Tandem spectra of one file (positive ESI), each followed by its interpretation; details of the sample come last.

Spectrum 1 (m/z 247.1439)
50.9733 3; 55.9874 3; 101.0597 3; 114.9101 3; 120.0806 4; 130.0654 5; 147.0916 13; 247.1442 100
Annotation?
Ion formula C14H19N2O2+; adduct and structure open. Retention 146 s.
Peak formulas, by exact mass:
- 101.0597: C5H9O2+
- 120.0806: C8H10N+
- 130.0654: C9H8N+
- 147.0916: C9H11N2+
- 247.1442: C14H19N2O2+ precursor

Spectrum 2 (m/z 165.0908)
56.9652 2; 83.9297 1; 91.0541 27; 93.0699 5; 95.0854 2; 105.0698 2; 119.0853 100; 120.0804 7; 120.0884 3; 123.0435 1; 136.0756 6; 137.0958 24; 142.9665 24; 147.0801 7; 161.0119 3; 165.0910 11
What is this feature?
Ion formula C10H13O2+; adduct and structure open. Retention 164 s.
Peak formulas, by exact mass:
- 91.0541: C7H7+ (C3H6O2 lost)
- 93.0699: C7H9+ (C3H4O2 lost)
- 119.0853: C9H11+ (CH2O2 lost)
- 137.0958: C9H13O+ (CO lost)
- 147.0801: C10H11O+ (H2O lost)
- 165.0910: C10H13O2+ precursor

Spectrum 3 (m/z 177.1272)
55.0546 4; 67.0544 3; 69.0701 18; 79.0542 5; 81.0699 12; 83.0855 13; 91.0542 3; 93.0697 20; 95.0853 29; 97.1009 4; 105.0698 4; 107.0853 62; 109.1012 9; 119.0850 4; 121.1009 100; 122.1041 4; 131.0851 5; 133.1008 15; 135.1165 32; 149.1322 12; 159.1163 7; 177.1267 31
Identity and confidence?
Ion formula C12H17O+; adduct and structure open. Retention 162 s.
Peak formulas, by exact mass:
- 69.0701: C5H9+
- 79.0542: C6H7+ (C6H10O lost)
- 81.0699: C6H9+ (C6H8O lost)
- 83.0855: C6H11+ (C6H6O lost)
- 93.0697: C7H9+ (C5H8O lost)
- 95.0853: C7H11+ (C5H6O lost)
- 107.0853: C8H11+ (C4H6O lost)
- 109.1012: C8H13+ (C4H4O lost)
- 121.1009: C9H13+ (C3H4O lost)
- 131.0851: C10H11+ (C2H6O lost)
- 133.1008: C10H13+ (C2H4O lost)
- 135.1165: C10H15+ (C2H2O lost)
- 149.1322: C11H17+ (CO lost)
- 159.1163: C12H15+ (H2O lost)
- 177.1267: C12H17O+ precursor

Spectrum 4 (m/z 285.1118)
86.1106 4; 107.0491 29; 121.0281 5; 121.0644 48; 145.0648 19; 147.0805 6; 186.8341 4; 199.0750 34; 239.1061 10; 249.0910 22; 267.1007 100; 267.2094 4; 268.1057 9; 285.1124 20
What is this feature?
Ion C17H17O4+, likely [M+H]+ of C17H16O4; structure open. Retention 189 s.
Peak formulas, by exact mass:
- 107.0491: C7H7O+
- 121.0281: C7H5O2+
- 121.0644: C8H9O+
- 145.0648: C10H9O+
- 147.0805: C10H11O+
- 199.0750: C13H11O2+ (C4H6O2 lost)
- 239.1061: C16H15O2+ (CH2O2 lost)
- 249.0910: C17H13O2+ (2 H2O lost)
- 267.1007: C17H15O3+ (H2O lost)
- 285.1124: C17H17O4+ precursor

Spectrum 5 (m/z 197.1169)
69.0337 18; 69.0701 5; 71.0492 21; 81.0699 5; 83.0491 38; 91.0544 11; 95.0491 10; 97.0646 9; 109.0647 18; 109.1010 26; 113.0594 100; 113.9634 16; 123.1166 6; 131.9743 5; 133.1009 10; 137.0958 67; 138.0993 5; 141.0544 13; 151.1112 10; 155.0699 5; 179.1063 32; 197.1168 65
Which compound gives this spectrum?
Ion formula C11H17O3+; adduct and structure open. Retention 179 s.
Peak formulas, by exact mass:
- 69.0337: C4H5O+
- 69.0701: C5H9+
- 71.0492: C4H7O+
- 81.0699: C6H9+
- 83.0491: C5H7O+
- 91.0544: C7H7+
- 95.0491: C6H7O+
- 97.0646: C6H9O+
- 109.0647: C7H9O+ (C4H8O2 lost)
- 109.1010: C8H13+ (C3H4O3 lost)
- 113.0594: C6H9O2+ (C5H8O lost)
- 123.1166: C9H15+ (C2H2O3 lost)
- 133.1009: C10H13+ (CH2O2 + H2O lost)
- 137.0958: C9H13O+ (C2H4O2 lost)
- 141.0544: C7H9O3+ (C4H8 lost)
- 151.1112: C10H15O+ (CH2O2 lost)
- 155.0699: C8H11O3+ (C3H6 lost)
- 179.1063: C11H15O2+ (H2O lost)
- 197.1168: C11H17O3+ precursor

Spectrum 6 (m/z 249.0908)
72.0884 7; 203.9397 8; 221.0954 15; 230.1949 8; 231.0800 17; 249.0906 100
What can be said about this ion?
Ion formula C17H13O2+; adduct and structure open. Retention 201 s.
Candidates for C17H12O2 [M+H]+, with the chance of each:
- 5-phenyl-3-(phenylmethylene)furan-2(3H)-one, O=C1OC(c2ccccc2)=CC1=Cc1ccccc1, p=0.13
- 4b-methyl-9bH-indeno[2,3-a]indene-5,10-dione, CC12C(=O)c3ccccc3C1C(=O)c1ccccc12, p=0.09
- 3'-methylidenespiro[fluorene-9,5'-oxolane]-2'-one, C=C1CC2(OC1=O)c1ccccc1-c1ccccc12, p=0.05
- not listed, p=0.73
Peak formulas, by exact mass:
- 221.0954: C16H13O+ (CO lost)
- 231.0800: C17H11O+ (H2O lost)
- 249.0906: C17H13O2+ precursor

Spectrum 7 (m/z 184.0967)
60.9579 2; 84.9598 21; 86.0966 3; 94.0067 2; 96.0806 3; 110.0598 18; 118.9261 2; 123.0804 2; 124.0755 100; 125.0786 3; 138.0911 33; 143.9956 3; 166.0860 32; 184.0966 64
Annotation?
Ion C9H14NO3+, likely [M+H]+ of C9H13NO3; structure open. Retention 146 s.
Candidates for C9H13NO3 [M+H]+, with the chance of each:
- CC1(C)OC(=O)C2C(=O)NCCC21, p=0.07
- O=C(O)CC12CCCN1C(=O)CC2 (in silico), p=0.04
- not listed, p=0.89
Peak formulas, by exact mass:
- 110.0598: C6H8NO+ (C3H6O2 lost)
- 124.0755: C7H10NO+ (C2H4O2 lost)
- 138.0911: C8H12NO+ (CH2O2 lost)
- 166.0860: C9H12NO2+ (H2O lost)
- 184.0966: C9H14NO3+ precursor

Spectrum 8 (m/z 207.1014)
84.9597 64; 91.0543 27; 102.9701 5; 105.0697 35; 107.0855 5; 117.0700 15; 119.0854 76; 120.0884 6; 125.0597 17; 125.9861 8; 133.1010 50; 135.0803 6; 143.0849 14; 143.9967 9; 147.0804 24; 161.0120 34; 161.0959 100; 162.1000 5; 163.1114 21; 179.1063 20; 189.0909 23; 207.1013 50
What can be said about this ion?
Ion formula C12H15O3+; adduct and structure open. Retention 164 s.
Candidates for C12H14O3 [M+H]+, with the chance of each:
- 4-methyl-2-oxatricyclo[6.3.1.04,12]dodec-7-ene-3,9-dione, CC12CCC=C3C(=O)CCC(OC1=O)C32, p=0.08
- 3a,4,5,6,9,10-hexahydro-1H-benzo[d][1]benzofuran-2,8-dione, O=C1C=C2CCCC3OC(=O)CC23CC1, p=0.08
- CC12CCC(=O)C1C1(C=CC(=O)O1)CC2, p=0.06
- not listed, p=0.78
Peak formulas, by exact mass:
- 91.0543: C7H7+
- 105.0697: C8H9+
- 107.0855: C8H11+
- 117.0700: C9H9+ (C3H6O3 lost)
- 119.0854: C9H11+ (C3H4O3 lost)
- 125.0597: C7H9O2+ (C5H6O lost)
- 133.1010: C10H13+ (C2H2O3 lost)
- 135.0803: C9H11O+ (C3H4O2 lost)
- 143.0849: C11H11+ (CH2O2 + H2O lost)
- 147.0804: C10H11O+ (C2H4O2 lost)
- 161.0959: C11H13O+ (CH2O2 lost)
- 163.1114: C11H15O+ (CO2 lost)
- 179.1063: C11H15O2+ (CO lost)
- 189.0909: C12H13O2+ (H2O lost)
- 207.1013: C12H15O3+ precursor

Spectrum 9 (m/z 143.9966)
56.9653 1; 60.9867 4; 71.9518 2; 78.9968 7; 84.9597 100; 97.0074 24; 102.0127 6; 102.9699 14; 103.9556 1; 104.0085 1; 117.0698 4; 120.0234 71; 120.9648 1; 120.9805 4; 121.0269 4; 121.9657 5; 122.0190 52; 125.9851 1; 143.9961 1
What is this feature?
No confident match or formula. Retention 97 s.

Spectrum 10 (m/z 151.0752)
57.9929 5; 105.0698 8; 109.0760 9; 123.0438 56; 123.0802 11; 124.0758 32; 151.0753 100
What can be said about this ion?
Ion formula C9H11O2+; adduct and structure open. Retention 134 s.
Peak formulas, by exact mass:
- 105.0698: C8H9+ (CH2O2 lost)
- 123.0438: C7H7O2+ (C2H4 lost)
- 123.0802: C8H11O+ (CO lost)
- 151.0753: C9H11O2+ precursor

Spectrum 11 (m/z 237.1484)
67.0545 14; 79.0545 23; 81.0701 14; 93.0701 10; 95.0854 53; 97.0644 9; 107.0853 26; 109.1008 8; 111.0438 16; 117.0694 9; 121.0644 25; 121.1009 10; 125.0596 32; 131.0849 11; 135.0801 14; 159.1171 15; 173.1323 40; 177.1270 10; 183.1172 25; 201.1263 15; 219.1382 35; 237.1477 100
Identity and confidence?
Ion formula C14H21O3+; adduct and structure open. Retention 195 s.
Peak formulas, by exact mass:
- 67.0545: C5H7+
- 79.0545: C6H7+
- 81.0701: C6H9+
- 93.0701: C7H9+
- 95.0854: C7H11+
- 97.0644: C6H9O+
- 107.0853: C8H11+
- 109.1008: C8H13+
- 111.0438: C6H7O2+
- 117.0694: C9H9+
- 121.0644: C8H9O+
- 121.1009: C9H13+
- 125.0596: C7H9O2+
- 131.0849: C10H11+
- 135.0801: C9H11O+
- 159.1171: C12H15+ (C2H6O3 lost)
- 173.1323: C13H17+ (CH2O2 + H2O lost)
- 177.1270: C12H17O+ (C2H4O2 lost)
- 183.1172: C14H15+ (3 H2O lost)
- 201.1263: C14H17O+ (2 H2O lost)
- 219.1382: C14H19O2+ (H2O lost)
- 237.1477: C14H21O3+ precursor

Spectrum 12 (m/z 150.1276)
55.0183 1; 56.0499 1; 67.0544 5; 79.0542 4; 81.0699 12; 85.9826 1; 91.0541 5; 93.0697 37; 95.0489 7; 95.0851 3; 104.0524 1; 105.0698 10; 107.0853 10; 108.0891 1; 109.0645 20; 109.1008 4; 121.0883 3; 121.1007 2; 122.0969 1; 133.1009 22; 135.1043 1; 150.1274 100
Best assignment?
Ion formula C10H16N+; adduct and structure open. Retention 163 s.
Peak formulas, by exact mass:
- 67.0544: C5H7+ (C5H9N lost)
- 79.0542: C6H7+ (C4H9N lost)
- 81.0699: C6H9+ (C4H7N lost)
- 91.0541: C7H7+ (C3H9N lost)
- 93.0697: C7H9+ (C3H7N lost)
- 95.0851: C7H11+ (C3H5N lost)
- 105.0698: C8H9+ (C2H7N lost)
- 107.0853: C8H11+ (C2H5N lost)
- 109.1008: C8H13+ (C2H3N lost)
- 121.1007: C9H13+ (CH3N lost)
- 133.1009: C10H13+ (NH3 lost)
- 150.1274: C10H16N+ precursor

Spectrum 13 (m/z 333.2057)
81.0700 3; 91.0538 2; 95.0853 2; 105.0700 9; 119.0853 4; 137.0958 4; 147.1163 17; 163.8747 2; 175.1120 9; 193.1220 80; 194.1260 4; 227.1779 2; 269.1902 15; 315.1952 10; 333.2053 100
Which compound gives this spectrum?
Ion formula C20H29O4+; adduct and structure open. Retention 192 s.
Peak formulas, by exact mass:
- 105.0700: C8H9+
- 119.0853: C9H11+
- 137.0958: C9H13O+
- 147.1163: C11H15+
- 175.1120: C12H15O+
- 193.1220: C12H17O2+
- 269.1902: C19H25O+ (CH2O2 + H2O lost)
- 315.1952: C20H27O3+ (H2O lost)
- 333.2053: C20H29O4+ precursor

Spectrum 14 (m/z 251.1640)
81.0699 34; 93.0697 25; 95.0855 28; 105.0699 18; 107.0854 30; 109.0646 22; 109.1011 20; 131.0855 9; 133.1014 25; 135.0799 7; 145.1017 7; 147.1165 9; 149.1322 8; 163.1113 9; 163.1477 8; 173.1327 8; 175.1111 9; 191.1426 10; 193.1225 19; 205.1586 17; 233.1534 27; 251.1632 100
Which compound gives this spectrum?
Ion formula C15H23O3+; adduct and structure open. Retention 165 s.
Peak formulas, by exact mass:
- 81.0699: C6H9+
- 93.0697: C7H9+
- 95.0855: C7H11+
- 105.0699: C8H9+
- 107.0854: C8H11+
- 109.0646: C7H9O+
- 109.1011: C8H13+
- 131.0855: C10H11+
- 133.1014: C10H13+
- 135.0799: C9H11O+
- 145.1017: C11H13+
- 147.1165: C11H15+
- 149.1322: C11H17+
- 163.1113: C11H15O+ (C4H8O2 lost)
- 163.1477: C12H19+ (C3H4O3 lost)
- 173.1327: C13H17+ (C2H6O3 lost)
- 175.1111: C12H15O+ (C3H8O2 lost)
- 191.1426: C13H19O+ (C2H4O2 lost)
- 193.1225: C12H17O2+ (C3H6O lost)
- 205.1586: C14H21O+ (CH2O2 lost)
- 233.1534: C15H21O2+ (H2O lost)
- 251.1632: C15H23O3+ precursor

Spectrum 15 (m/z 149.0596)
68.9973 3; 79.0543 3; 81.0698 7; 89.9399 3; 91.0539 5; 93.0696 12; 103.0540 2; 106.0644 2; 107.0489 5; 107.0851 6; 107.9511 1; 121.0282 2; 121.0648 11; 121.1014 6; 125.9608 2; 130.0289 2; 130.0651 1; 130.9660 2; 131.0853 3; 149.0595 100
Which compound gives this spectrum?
Ion formula C9H9O2+; adduct and structure open. Retention 184 s.
Peak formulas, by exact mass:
- 68.9973: C3HO2+ (C6H8 lost)
- 79.0543: C6H7+ (C3H2O2 lost)
- 91.0539: C7H7+ (C2H2O2 lost)
- 93.0696: C7H9+ (C2O2 lost)
- 103.0540: C8H7+ (CH2O2 lost)
- 107.0489: C7H7O+ (C2H2O lost)
- 121.0282: C7H5O2+ (C2H4 lost)
- 121.0648: C8H9O+ (CO lost)
- 149.0595: C9H9O2+ precursor

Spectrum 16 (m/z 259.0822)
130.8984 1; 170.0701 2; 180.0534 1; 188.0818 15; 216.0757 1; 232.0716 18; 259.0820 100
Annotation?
Ion C12H11N4O3+, likely [M+H]+ of C12H10N4O3; structure open. Retention 141 s.
Candidates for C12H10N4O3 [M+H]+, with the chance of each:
- 8-methoxy-7-methyl-1H-benzo[g]pteridine-2,4-dione, COc1cc2nc3[nH]c(=O)[nH]c(=O)c3nc2cc1C, p=0.10
- 11-hydroxylumichrome, Cc1cc2nc3[nH]c(=O)[nH]c(=O)c3nc2cc1CO, p=0.07
- not listed, p=0.83
Peak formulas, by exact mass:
- 170.0701: C10H8N3+ (C2H3NO3 lost)
- 188.0818: C10H10N3O+ (C2HNO2 lost)
- 216.0757: C11H10N3O2+ (HNCO lost)
- 232.0716: C11H10N3O3+ (HCN lost)
- 259.0820: C12H11N4O3+ precursor

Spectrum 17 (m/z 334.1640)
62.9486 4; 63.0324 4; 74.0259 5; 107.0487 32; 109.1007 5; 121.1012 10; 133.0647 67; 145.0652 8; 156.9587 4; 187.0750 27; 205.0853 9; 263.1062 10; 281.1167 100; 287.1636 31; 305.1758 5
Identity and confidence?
Ion formula C18H24NO5+; adduct and structure open. Retention 196 s.
Peak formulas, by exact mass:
- 107.0487: C7H7O+
- 109.1007: C8H13+
- 121.1012: C9H13+
- 133.0647: C9H9O+
- 145.0652: C10H9O+
- 187.0750: C12H11O2+
- 205.0853: C12H13O3+
- 263.1062: C18H15O2+ (H9NO3 lost)
- 281.1167: C18H17O3+ (2 H2O + NH3 lost)

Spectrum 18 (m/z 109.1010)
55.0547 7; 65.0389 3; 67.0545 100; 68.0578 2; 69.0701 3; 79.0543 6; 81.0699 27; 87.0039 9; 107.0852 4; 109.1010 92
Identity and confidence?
Ion formula C8H13+; adduct and structure open. Retention 202 s.
Peak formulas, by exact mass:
- 55.0547: C4H7+ (C4H6 lost)
- 67.0545: C5H7+ (C3H6 lost)
- 79.0543: C6H7+ (C2H6 lost)
- 81.0699: C6H9+ (C2H4 lost)
- 109.1010: C8H13+ precursor

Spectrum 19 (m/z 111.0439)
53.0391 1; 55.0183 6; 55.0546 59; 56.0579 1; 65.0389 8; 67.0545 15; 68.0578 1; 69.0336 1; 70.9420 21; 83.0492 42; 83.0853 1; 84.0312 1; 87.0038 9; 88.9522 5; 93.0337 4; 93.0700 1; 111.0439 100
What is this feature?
Ion formula C6H7O2+; adduct and structure open. Retention 170 s.
Peak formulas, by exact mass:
- 55.0183: C3H3O+ (C3H4O lost)
- 55.0546: C4H7+ (C2O2 lost)
- 65.0389: C5H5+ (CH2O2 lost)
- 67.0545: C5H7+ (CO2 lost)
- 83.0492: C5H7O+ (CO lost)
- 93.0337: C6H5O+ (H2O lost)
- 111.0439: C6H7O2+ precursor

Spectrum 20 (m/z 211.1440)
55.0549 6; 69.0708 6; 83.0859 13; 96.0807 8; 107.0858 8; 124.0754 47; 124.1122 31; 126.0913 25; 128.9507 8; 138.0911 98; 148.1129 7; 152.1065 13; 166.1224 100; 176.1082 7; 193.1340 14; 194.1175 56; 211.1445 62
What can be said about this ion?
Ion formula C11H19N2O2+; adduct and structure open. Retention 190 s.
Peak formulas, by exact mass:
- 55.0549: C4H7+
- 83.0859: C6H11+
- 96.0807: C6H10N+
- 107.0858: C8H11+
- 124.0754: C7H10NO+ (C4H9NO lost)
- 124.1122: C8H14N+ (C3H5NO2 lost)
- 126.0913: C7H12NO+ (C4H7NO lost)
- 138.0911: C8H12NO+ (C3H7NO lost)
- 148.1129: C10H14N+ (CH5NO2 lost)
- 152.1065: C9H14NO+ (C2H5NO lost)
- 166.1224: C10H16NO+ (CH3NO lost)
- 193.1340: C11H17N2O+ (H2O lost)
- 194.1175: C11H16NO2+ (NH3 lost)
- 211.1445: C11H19N2O2+ precursor

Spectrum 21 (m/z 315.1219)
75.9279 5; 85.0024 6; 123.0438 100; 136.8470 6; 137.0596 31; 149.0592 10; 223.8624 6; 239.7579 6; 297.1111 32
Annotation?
Ion C18H19O5+, likely [M+H]+ of C18H18O5; structure open. Retention 144 s.
Peak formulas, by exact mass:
- 123.0438: C7H7O2+
- 137.0596: C8H9O2+
- 149.0592: C9H9O2+
- 297.1111: C18H17O4+ (H2O lost)

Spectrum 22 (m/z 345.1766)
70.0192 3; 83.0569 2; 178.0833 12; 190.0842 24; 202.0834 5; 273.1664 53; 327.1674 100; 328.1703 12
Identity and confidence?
Not annotated. Retention 205 s.

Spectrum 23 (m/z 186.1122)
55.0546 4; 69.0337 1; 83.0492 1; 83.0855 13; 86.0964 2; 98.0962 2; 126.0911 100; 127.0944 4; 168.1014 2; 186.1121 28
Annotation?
Ion formula C9H16NO3+; adduct and structure open. Retention 160 s.
Peak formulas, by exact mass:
- 83.0855: C6H11+
- 126.0911: C7H12NO+ (C2H4O2 lost)
- 186.1121: C9H16NO3+ precursor

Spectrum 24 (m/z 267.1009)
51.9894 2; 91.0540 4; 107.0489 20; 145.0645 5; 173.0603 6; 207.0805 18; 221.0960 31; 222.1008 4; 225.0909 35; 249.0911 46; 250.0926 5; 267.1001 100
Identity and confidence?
Ion formula C17H15O3+; adduct and structure open. Retention 205 s.
Peak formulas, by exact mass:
- 91.0540: C7H7+
- 107.0489: C7H7O+
- 145.0645: C10H9O+
- 173.0603: C11H9O2+ (C6H6O lost)
- 207.0805: C15H11O+ (C2H4O2 lost)
- 221.0960: C16H13O+ (CH2O2 lost)
- 225.0909: C15H13O2+ (C2H2O lost)
- 249.0911: C17H13O2+ (H2O lost)
- 267.1001: C17H15O3+ precursor

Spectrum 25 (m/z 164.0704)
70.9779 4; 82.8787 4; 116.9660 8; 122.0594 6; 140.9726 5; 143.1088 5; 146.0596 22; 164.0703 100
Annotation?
Ion C9H10NO2+, likely [M+H]+ of C9H9NO2; structure open. Retention 76 s.
Candidates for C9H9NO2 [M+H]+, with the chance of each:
- 3-hydroxy-4-methylidene-3,3a-dihydro-1H-indol-2-one, C=C1C=CC=C2NC(=O)C(O)C12, p=0.09
- 3-(2-methyl-6-oxo-1H-pyridin-3-yl)prop-2-enal, Cc1[nH]c(=O)ccc1C=CC=O, p=0.07
- 1,6,7,8-tetrahydroquinoline-2,5-dione, O=C1CCCc2[nH]c(=O)ccc21, p=0.07
- 3-hydroxy-3-methyloxindole, CC1(O)C(=O)Nc2ccccc21, p=0.06
- not listed, p=0.71
Peak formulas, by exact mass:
- 122.0594: C7H8NO+ (C2H2O lost)
- 146.0596: C9H8NO+ (H2O lost)
- 164.0703: C9H10NO2+ precursor

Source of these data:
Sample origin: Rattus norvegicus
Mass spectrometer: Q Exactive
Material: cecum
Setting: site NY
Extract: 50% MeOH
Method: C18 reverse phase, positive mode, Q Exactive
Data set: CMI - SEED - Cecum Metabolomics
